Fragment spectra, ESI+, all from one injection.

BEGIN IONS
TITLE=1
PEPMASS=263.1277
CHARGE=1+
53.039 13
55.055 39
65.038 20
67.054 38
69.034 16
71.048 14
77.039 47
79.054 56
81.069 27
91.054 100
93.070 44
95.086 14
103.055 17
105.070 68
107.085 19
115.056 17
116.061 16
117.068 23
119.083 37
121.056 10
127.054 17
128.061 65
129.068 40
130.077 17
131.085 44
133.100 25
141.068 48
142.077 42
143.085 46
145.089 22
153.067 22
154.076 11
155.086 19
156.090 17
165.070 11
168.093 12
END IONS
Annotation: Ion C15H19O4+, likely [M+H]+ of C15H18O4; structure open. Class: Prenol lipids. (p = 0.95). Retention time: 7.3 min.
Assigned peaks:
m/z 53.039 C4H5+
m/z 55.055 C4H7+
m/z 65.038 C5H5+
m/z 67.054 C5H7+
m/z 69.034 C4H5O+
m/z 71.048 C4H7O+
m/z 77.039 C6H5+
m/z 79.054 C6H7+
m/z 81.069 C6H9+
m/z 91.054 C7H7+
m/z 93.070 C7H9+
m/z 95.086 C7H11+
m/z 103.055 C8H7+
m/z 105.070 C8H9+
m/z 107.085 C8H11+
m/z 127.054 C10H7+
m/z 141.068 C11H9+
m/z 143.085 C11H11+
m/z 155.086 C12H11+
m/z 165.070 C13H9+ (C2H10O4 lost)

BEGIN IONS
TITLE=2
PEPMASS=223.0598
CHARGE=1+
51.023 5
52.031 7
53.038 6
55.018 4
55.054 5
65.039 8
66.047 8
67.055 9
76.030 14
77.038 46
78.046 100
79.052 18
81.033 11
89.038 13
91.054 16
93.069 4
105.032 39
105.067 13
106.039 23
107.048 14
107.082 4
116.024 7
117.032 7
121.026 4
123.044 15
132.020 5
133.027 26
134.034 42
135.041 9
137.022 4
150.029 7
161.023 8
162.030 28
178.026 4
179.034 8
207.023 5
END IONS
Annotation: Neutral formula C11H10O5 ([M+H]+); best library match Isofraxidin, SMILES COc1cc2ccc(=O)oc2c(OC)c1O. Could also be Fraxidin (COc1cc2ccc(=O)oc2c(O)c1OC). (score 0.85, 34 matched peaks). Retention time: 7.3 min.
Assigned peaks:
m/z 53.038 C4H5+
m/z 77.038 C6H5+
m/z 81.033 C5H5O+
m/z 89.038 C7H5+
m/z 105.032 C7H5O+
m/z 107.048 C7H7O+
m/z 117.032 C8H5O+
m/z 123.044 C7H7O2+
m/z 133.027 C8H5O2+ (C3H6O3 lost)
m/z 137.022 C7H5O3+ (C4H6O2 lost)
m/z 161.023 C9H5O3+ (C2H6O2 lost)
m/z 179.034 C9H7O4+ (C2H4O lost)

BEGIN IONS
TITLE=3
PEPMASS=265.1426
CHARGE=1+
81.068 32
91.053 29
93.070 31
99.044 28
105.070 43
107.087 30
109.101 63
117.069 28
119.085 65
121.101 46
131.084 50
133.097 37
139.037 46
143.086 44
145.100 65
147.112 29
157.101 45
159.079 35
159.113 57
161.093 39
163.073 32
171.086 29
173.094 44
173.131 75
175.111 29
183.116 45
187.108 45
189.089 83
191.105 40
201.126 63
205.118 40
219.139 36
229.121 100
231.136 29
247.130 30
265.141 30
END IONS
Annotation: Composition C15H21O4+; not identified further. (p = 1.00). Retention time: 7.3 min.
Candidates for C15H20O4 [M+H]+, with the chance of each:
C=C1C(=O)OCC1CC=C(C)CC1CC(C)C(=O)O1, p=0.26
CC1=C2CC3C(C)(O)C4CC4C3(C)CC2(O)OC1=O, p=0.03
something else, p=0.71
Assigned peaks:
m/z 81.068 C6H9+
m/z 91.053 C7H7+
m/z 93.070 C7H9+
m/z 99.044 C5H7O2+
m/z 105.070 C8H9+
m/z 109.101 C8H13+
m/z 117.069 C9H9+
m/z 119.085 C9H11+
m/z 139.037 C7H7O3+
m/z 143.086 C11H11+
m/z 157.101 C12H13+
m/z 159.079 C11H11O+
m/z 163.073 C10H11O2+
m/z 173.094 C12H13O+ (C3H8O3 lost)
m/z 173.131 C13H17+ (C2H4O4 lost)
m/z 175.111 C12H15O+ (C3H6O3 lost)
m/z 183.116 C14H15+ (CH6O4 lost)
m/z 189.089 C12H13O2+ (C3H8O2 lost)
m/z 191.105 C12H15O2+ (C3H6O2 lost)
m/z 201.126 C14H17O+ (CH2O2 + H2O lost)
m/z 219.139 C14H19O2+ (CH2O2 lost)
m/z 229.121 C15H17O2+ (2 H2O lost)
m/z 247.130 C15H19O3+ (H2O lost)
m/z 265.141 C15H21O4+ (precursor)

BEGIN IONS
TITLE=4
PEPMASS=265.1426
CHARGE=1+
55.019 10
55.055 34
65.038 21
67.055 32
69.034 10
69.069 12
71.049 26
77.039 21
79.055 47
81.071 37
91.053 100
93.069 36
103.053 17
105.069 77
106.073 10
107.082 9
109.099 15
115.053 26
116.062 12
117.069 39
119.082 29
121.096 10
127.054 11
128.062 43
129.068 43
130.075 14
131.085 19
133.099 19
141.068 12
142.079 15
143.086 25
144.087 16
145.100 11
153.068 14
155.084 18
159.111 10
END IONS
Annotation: Ion C15H21O4+, likely [M+H]+ of C15H20O4; structure open. Class: Prenol lipids. (p = 0.97). Retention time: 7.3 min.
Candidates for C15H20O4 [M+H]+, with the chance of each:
C=C1C(=O)OCC1CC=C(C)CC1CC(C)C(=O)O1, p=0.28
something else, p=0.72
Assigned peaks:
m/z 55.055 C4H7+
m/z 65.038 C5H5+
m/z 67.055 C5H7+
m/z 69.034 C4H5O+
m/z 69.069 C5H9+
m/z 71.049 C4H7O+
m/z 77.039 C6H5+
m/z 79.055 C6H7+
m/z 81.071 C6H9+
m/z 91.053 C7H7+
m/z 93.069 C7H9+
m/z 103.053 C8H7+
m/z 105.069 C8H9+
m/z 115.053 C9H7+
m/z 117.069 C9H9+
m/z 127.054 C10H7+
m/z 141.068 C11H9+
m/z 143.086 C11H11+
m/z 153.068 C12H9+
m/z 155.084 C12H11+

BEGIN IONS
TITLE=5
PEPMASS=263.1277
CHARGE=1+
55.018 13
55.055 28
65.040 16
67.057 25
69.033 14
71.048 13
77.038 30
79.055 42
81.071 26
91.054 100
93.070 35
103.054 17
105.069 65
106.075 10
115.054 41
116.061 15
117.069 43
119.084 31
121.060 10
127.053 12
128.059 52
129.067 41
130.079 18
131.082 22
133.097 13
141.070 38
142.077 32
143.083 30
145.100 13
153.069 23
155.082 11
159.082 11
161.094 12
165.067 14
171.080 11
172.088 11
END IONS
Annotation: Ion C15H19O4+, likely [M+H]+ of C15H18O4; structure open. (p = 0.95). Retention time: 7.4 min.
Assigned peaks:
m/z 55.018 C3H3O+
m/z 55.055 C4H7+
m/z 65.040 C5H5+
m/z 69.033 C4H5O+
m/z 71.048 C4H7O+
m/z 77.038 C6H5+
m/z 79.055 C6H7+
m/z 81.071 C6H9+
m/z 91.054 C7H7+
m/z 93.070 C7H9+
m/z 103.054 C8H7+
m/z 105.069 C8H9+
m/z 115.054 C9H7+
m/z 117.069 C9H9+
m/z 119.084 C9H11+
m/z 127.053 C10H7+
m/z 141.070 C11H9+
m/z 153.069 C12H9+
m/z 161.094 C11H13O+
m/z 171.080 C12H11O+ (C3H8O3 lost)

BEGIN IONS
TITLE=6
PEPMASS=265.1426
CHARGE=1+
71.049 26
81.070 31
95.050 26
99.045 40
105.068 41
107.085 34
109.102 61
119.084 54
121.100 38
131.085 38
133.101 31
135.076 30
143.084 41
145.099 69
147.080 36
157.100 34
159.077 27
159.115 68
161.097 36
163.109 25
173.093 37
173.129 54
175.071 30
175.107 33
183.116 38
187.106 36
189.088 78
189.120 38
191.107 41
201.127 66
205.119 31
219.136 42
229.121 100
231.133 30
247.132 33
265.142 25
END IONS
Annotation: Ion C15H21O4+, likely [M+H]+ of C15H20O4; structure open. (p = 0.91). Retention time: 7.4 min.
Assigned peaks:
m/z 71.049 C4H7O+
m/z 81.070 C6H9+
m/z 95.050 C6H7O+
m/z 99.045 C5H7O2+
m/z 105.068 C8H9+
m/z 107.085 C8H11+
m/z 109.102 C8H13+
m/z 119.084 C9H11+
m/z 143.084 C11H11+
m/z 147.080 C10H11O+
m/z 157.100 C12H13+
m/z 159.115 C12H15+
m/z 183.116 C14H15+ (CH6O4 lost)
m/z 191.107 C12H15O2+ (C3H6O2 lost)
m/z 201.127 C14H17O+ (CH2O2 + H2O lost)
m/z 219.136 C14H19O2+ (CH2O2 lost)
m/z 229.121 C15H17O2+ (2 H2O lost)
m/z 247.132 C15H19O3+ (H2O lost)
m/z 265.142 C15H21O4+ (precursor)

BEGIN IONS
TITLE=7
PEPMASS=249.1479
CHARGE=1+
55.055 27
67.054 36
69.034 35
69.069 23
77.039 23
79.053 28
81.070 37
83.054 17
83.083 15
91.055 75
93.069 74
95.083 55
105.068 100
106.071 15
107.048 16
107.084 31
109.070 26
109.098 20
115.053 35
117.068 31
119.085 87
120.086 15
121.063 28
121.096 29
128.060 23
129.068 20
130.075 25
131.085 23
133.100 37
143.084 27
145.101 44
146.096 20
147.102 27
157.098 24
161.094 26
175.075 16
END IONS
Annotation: Composition C15H21O3+; not identified further. (p = 1.00). Retention time: 7.4 min.
Assigned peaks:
m/z 55.055 C4H7+
m/z 67.054 C5H7+
m/z 69.034 C4H5O+
m/z 69.069 C5H9+
m/z 77.039 C6H5+
m/z 79.053 C6H7+
m/z 81.070 C6H9+
m/z 91.055 C7H7+
m/z 93.069 C7H9+
m/z 105.068 C8H9+
m/z 107.048 C7H7O+
m/z 107.084 C8H11+
m/z 115.053 C9H7+
m/z 117.068 C9H9+
m/z 119.085 C9H11+
m/z 121.063 C8H9O+
m/z 143.084 C11H11+
m/z 175.075 C11H11O2+ (C4H10O lost)

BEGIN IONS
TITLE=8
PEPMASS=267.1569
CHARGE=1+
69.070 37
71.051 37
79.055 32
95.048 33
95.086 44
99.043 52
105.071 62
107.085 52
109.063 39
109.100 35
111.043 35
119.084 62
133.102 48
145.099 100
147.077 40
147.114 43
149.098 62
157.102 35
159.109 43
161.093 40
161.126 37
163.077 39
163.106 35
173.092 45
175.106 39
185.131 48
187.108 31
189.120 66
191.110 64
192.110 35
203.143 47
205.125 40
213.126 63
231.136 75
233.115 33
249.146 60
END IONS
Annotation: Composition C15H23O4+; not identified further. (p = 1.00). Retention time: 7.5 min.
Candidates, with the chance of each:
Dihydroartemisinin, CC1CCC2C(C)C(O)OC3OC4(C)CCC1C32OO4 as [M+H-H2O]+, p=0.28
CC1=C2CC3C(CCC3(C)O)C(C)(O)CC2OC1=O as [M+H]+, p=0.04
something else, p=0.68
Assigned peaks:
m/z 69.070 C5H9+
m/z 79.055 C6H7+
m/z 95.048 C6H7O+
m/z 95.086 C7H11+
m/z 99.043 C5H7O2+
m/z 105.071 C8H9+
m/z 107.085 C8H11+
m/z 109.063 C7H9O+
m/z 109.100 C8H13+
m/z 111.043 C6H7O2+
m/z 119.084 C9H11+
m/z 157.102 C12H13+
m/z 185.131 C14H17+ (CH6O4 lost)
m/z 203.143 C14H19O+ (CH2O2 + H2O lost)
m/z 213.126 C15H17O+ (3 H2O lost)
m/z 231.136 C15H19O2+ (2 H2O lost)
m/z 233.115 C14H17O3+ (CH6O lost)
m/z 249.146 C15H21O3+ (H2O lost)

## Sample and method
Organism or sample type: Sarcandra hainanensis
Instrument: 6520B Q-TOF LC/MS
Preparation in this study: Plant extract analysed by UPLC-MS/MS on an Agilent 6520B Q-TOF in positive mode, with separate acquisitions for precursor ranges 200-400, 400-600 and 600-1000.
Material: plant extract
Dataset: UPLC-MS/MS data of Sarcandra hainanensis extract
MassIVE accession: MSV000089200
